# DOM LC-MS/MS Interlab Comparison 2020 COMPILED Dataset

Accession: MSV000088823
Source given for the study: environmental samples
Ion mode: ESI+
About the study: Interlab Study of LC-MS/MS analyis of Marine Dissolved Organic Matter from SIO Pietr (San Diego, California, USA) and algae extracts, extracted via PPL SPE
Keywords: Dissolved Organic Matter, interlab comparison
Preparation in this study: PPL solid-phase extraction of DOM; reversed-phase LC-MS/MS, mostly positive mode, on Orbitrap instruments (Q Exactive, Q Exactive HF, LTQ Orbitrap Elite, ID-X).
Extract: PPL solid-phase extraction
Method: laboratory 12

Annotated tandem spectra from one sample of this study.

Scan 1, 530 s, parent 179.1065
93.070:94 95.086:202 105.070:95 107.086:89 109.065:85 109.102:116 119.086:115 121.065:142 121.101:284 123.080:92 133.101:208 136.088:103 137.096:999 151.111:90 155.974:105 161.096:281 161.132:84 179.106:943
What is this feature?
The ion is C11H15O2+. Likely class: Organooxygen compounds. Confidence 1.00.
Fragment ions: 179.106 C11H15O2+ precursor; 161.096 C11H13O+ loss of H2O; 151.111 C10H15O+ loss of CO; 133.101 C10H13+ loss of CH2O2; 121.065 C8H9O+ loss of C3H6O; 119.086 C9H11+ loss of C2H4O2; 109.102 C8H13+ loss of C3H2O2; 109.065 C7H9O+ loss of C4H6O; 107.086 C8H11+ loss of C3H4O2; 105.070 C8H9+ loss of C3H6O2; 95.086 C7H11+ loss of C4H4O2; 93.070 C7H9+ loss of C4H6O2

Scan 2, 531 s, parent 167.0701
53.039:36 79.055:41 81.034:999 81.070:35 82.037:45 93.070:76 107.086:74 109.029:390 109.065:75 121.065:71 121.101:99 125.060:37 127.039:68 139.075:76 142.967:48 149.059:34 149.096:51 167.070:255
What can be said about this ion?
The ion is C9H11O3+. Confidence 1.00.
Fragment ions: 167.070 C9H11O3+ precursor; 139.075 C8H11O2+ loss of CO; 127.039 C6H7O3+ loss of C3H4; 121.065 C8H9O+ loss of CH2O2; 109.065 C7H9O+ loss of C2H2O2; 109.029 C6H5O2+ loss of C3H6O; 93.070 C7H9+ loss of C2H2O3; 81.034 C5H5O+ loss of C4H6O2; 79.055 C6H7+ loss of C3H4O3

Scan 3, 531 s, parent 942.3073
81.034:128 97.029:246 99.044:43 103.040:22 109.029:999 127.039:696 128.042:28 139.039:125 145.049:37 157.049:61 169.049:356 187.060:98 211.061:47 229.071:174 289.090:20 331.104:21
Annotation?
No confident match or formula.

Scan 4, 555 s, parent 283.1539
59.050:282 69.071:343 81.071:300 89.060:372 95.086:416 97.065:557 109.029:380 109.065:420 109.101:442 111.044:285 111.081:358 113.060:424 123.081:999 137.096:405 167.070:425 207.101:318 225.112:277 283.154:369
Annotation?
The ion is C15H23O5+. Confidence 0.97.
Fragment ions: 283.154 C15H23O5+ precursor; 225.112 C12H17O4+ loss of C3H6O; 207.101 C12H15O3+ loss of C3H8O2; 167.070 C9H11O3+ loss of C6H12O2; 113.060 C6H9O2+ loss of C9H14O3; 111.081 C7H11O+ loss of C8H12O4; 111.044 C6H7O2+ loss of C9H16O3; 109.101 C8H13+ loss of C7H10O5; 109.065 C7H9O+ loss of C8H14O4; 109.029 C6H5O2+ loss of C9H18O3; 97.065 C6H9O+ loss of C9H14O4; 95.086 C7H11+ loss of C8H12O5; 89.060 C4H9O2+ loss of C11H14O3; 81.071 C6H9+; 69.071 C5H9+; 59.050 C3H7O+

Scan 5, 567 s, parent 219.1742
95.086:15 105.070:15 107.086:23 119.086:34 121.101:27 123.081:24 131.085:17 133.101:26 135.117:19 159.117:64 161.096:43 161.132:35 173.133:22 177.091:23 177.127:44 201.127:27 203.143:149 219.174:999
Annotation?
The ion is C15H23O+. Confidence 1.00.
Fragment ions: 219.174 C15H23O+ precursor; 203.143 C14H19O+ loss of CH4; 177.127 C12H17O+ loss of C3H6; 173.133 C13H17+ loss of C2H6O; 161.132 C12H17+ loss of C3H6O; 161.096 C11H13O+ loss of C4H10; 159.117 C12H15+ loss of C3H8O; 133.101 C10H13+ loss of C5H10O; 131.085 C10H11+ loss of C5H12O; 119.086 C9H11+ loss of C6H12O; 107.086 C8H11+ loss of C7H12O; 105.070 C8H9+ loss of C7H14O; 95.086 C7H11+ loss of C8H12O

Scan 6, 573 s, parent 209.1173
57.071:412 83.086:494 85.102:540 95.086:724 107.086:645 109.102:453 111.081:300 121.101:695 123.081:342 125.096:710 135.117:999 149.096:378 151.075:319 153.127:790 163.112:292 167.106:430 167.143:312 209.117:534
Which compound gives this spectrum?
The ion is C12H17O3+. Confidence 0.99.
Fragment ions: 209.117 C12H17O3+ precursor; 167.106 C10H15O2+ loss of C2H2O; 163.112 C11H15O+ loss of CH2O2; 153.127 C10H17O+ loss of C2O2; 151.075 C9H11O2+ loss of C3H6O; 149.096 C10H13O+ loss of C2H4O2; 111.081 C7H11O+ loss of C5H6O2; 109.102 C8H13+ loss of C4H4O3; 107.086 C8H11+ loss of C4H6O3; 95.086 C7H11+ loss of C5H6O3; 85.102 C6H13+ loss of C6H4O3; 83.086 C6H11+ loss of C6H6O3; 57.071 C4H9+ loss of C8H8O3

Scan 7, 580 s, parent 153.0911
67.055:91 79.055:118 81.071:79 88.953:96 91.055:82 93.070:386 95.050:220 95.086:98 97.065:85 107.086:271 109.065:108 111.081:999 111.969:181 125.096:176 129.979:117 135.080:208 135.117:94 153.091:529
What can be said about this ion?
The ion is C9H13O2+. Confidence 0.99.
Fragment ions: 153.091 C9H13O2+ precursor; 135.080 C9H11O+ loss of H2O; 111.081 C7H11O+ loss of C2H2O; 109.065 C7H9O+ loss of C2H4O; 107.086 C8H11+ loss of CH2O2; 97.065 C6H9O+ loss of C3H4O; 95.086 C7H11+ loss of C2H2O2; 95.050 C6H7O+ loss of C3H6O; 93.070 C7H9+ loss of C2H4O2; 91.055 C7H7+ loss of C2H6O2; 81.071 C6H9+ loss of C3H4O2; 79.055 C6H7+ loss of C3H6O2; 67.055 C5H7+ loss of C4H6O2

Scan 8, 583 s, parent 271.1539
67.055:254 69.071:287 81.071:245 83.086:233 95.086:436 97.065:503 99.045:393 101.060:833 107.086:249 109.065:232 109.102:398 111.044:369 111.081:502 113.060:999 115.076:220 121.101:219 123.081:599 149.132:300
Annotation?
Ion C14H23O5+, likely [M+H]+ of C14H22O5; structure open. Confidence 0.96.
Fragment ions: 149.132 C11H17+ loss of C3H6O5; 115.076 C6H11O2+ loss of C8H12O3; 113.060 C6H9O2+ loss of C8H14O3; 111.081 C7H11O+ loss of C7H12O4; 111.044 C6H7O2+ loss of C8H16O3; 109.102 C8H13+ loss of C6H10O5; 109.065 C7H9O+ loss of C7H14O4; 107.086 C8H11+ loss of C6H12O5; 101.060 C5H9O2+ loss of C9H14O3; 99.045 C5H7O2+ loss of C9H16O3; 97.065 C6H9O+ loss of C8H14O4; 95.086 C7H11+ loss of C7H12O5; 83.086 C6H11+ loss of C8H12O5; 81.071 C6H9+ loss of C8H14O5; 69.071 C5H9+; 67.055 C5H7+

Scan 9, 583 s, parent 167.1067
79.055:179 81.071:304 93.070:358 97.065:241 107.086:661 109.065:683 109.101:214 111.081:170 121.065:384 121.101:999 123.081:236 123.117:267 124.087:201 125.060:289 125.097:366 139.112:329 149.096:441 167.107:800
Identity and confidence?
The ion is C10H15O2+. Confidence 1.00.
Fragment ions: 167.107 C10H15O2+ precursor; 149.096 C10H13O+ loss of H2O; 139.112 C9H15O+ loss of CO; 125.060 C7H9O2+ loss of C3H6; 121.065 C8H9O+ loss of C2H6O; 111.081 C7H11O+ loss of C3H4O; 109.101 C8H13+ loss of C2H2O2; 109.065 C7H9O+ loss of C3H6O; 107.086 C8H11+ loss of C2H4O2; 97.065 C6H9O+ loss of C4H6O; 93.070 C7H9+ loss of C3H6O2; 81.071 C6H9+ loss of C4H6O2; 79.055 C6H7+ loss of C4H8O2

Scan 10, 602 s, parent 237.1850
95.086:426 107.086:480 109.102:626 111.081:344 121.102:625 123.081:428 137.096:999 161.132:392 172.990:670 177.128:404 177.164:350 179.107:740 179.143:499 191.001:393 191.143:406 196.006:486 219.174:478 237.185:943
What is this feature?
The ion is C15H25O2+. Confidence 1.00.
Fragment ions: 237.185 C15H25O2+ precursor; 219.174 C15H23O+ loss of H2O; 191.143 C13H19O+ loss of C2H6O; 179.143 C12H19O+ loss of C3H6O; 179.107 C11H15O2+ loss of C4H10; 177.164 C13H21+ loss of C2H4O2; 177.128 C12H17O+ loss of C3H8O; 161.132 C12H17+ loss of C3H8O2; 111.081 C7H11O+ loss of C8H14O; 109.102 C8H13+ loss of C7H12O2; 107.086 C8H11+ loss of C7H14O2; 95.086 C7H11+ loss of C8H14O2
